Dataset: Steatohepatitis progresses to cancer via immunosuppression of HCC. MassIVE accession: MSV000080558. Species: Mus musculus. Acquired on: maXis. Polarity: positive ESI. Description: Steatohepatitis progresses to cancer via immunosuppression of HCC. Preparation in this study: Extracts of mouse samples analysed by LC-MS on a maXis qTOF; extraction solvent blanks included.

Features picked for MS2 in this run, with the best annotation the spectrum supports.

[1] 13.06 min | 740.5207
82.0748 | 4
86.0947 | 4
120.0902 | 4
171.1149 | 5
184.0735 | 25 (C5H15NO4P+)
221.2267 | 5 (C16H29+)
306.2750 | 6
313.2725 | 18 (C19H37O3+)
314.2780 | 5
361.2675 | 5
577.4766 | 4
599.4485 | 5
599.5020 | 100 (C39H67O4+ (C2H8NO4P lost))
600.5095 | 48 (C35H71NO4P+ (C6H4O4 lost))
727.6271 | 5
737.5018 | 7
738.5517 | 7
740.5206 | 33 (precursor)
What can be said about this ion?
The ion is C41H75NO8P+. Likely class: Glycerophospholipids. (p = 1.00)

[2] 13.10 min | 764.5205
120.9654 | 6
123.1161 | 6 (C9H15+)
127.0805 | 5
184.0741 | 4
239.2359 | 5 (C16H31O+)
282.2626 | 6
313.2660 | 5
600.5676 | 5
621.4901 | 8
622.4982 | 6
623.2949 | 5
623.5029 | 100 (C41H67O4+ (C2H8NO4P lost))
624.5045 | 57
625.4799 | 5
625.5184 | 6 (C41H69O4+ (C2H6NO4P lost))
761.5282 | 5
762.5009 | 24
764.5178 | 52 (precursor)
Which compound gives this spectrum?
[M+H]+ of PE 38:6, C43H74NO8P (rule-based lipid annotation).

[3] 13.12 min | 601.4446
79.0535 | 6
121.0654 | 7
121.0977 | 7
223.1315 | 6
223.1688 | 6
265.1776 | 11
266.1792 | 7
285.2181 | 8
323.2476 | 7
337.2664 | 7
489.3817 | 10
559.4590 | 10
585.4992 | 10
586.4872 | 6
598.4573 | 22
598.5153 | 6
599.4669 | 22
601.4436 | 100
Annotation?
Unknown.

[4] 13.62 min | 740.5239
83.0874 | 12
145.1018 | 19 (C11H13+)
184.0744 | 14
203.1855 | 12
313.2744 | 45 (C19H37O3+)
314.2782 | 14
361.2765 | 16 (C26H35N+•)
362.2848 | 12 (C26H36N+)
575.5016 | 22 (C37H67O4+ (C4H8NO4P lost))
598.4932 | 13 (C35H69NO4P+ (C6H6O4 lost))
599.5022 | 100 (C39H67O4+ (C2H8NO4P lost))
600.5096 | 34 (C35H71NO4P+ (C6H4O4 lost))
601.5151 | 45
602.5270 | 39
737.5090 | 15
737.5566 | 18
738.5002 | 31
740.5303 | 45 (precursor)
What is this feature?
The ion is C41H75NO8P+. Likely class: Glycerophospholipids. (p = 0.98)

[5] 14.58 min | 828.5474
86.0955 | 12 (C5H12N+)
131.0860 | 5 (C10H11+)
146.9818 | 32 (C2H5NaO4P+)
184.0740 | 30
185.0784 | 2
441.2396 | 2
550.3173 | 2
623.5005 | 7
624.5120 | 2
645.4174 | 5
645.4839 | 50
646.4876 | 20
647.2936 | 2
647.4917 | 4
769.4760 | 26 (C43H71NaO8P+ (C3H9N lost))
770.4843 | 13 (C43H72NaO8P+•)
771.4726 | 9
828.5509 | 100 (precursor)
Best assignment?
The ion is C46H80NNaO8P+. Likely class: Glycerophospholipids. (p = 0.98)

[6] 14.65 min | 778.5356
125.0012 | 3
146.9814 | 10
184.0732 | 100 (C5H15NO4P+)
185.0741 | 4
573.4871 | 3
595.4671 | 10 (C32H68O7P+ (C12H9NO lost))
596.4739 | 4
719.4600 | 6
720.4700 | 3
774.5466 | 3
775.5415 | 3
778.5328 | 33 (precursor)
Identity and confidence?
Lipid PC 36:6 (C44H76NO8P, [M+H]+); chains and positions are not fixed. (p = 0.98)
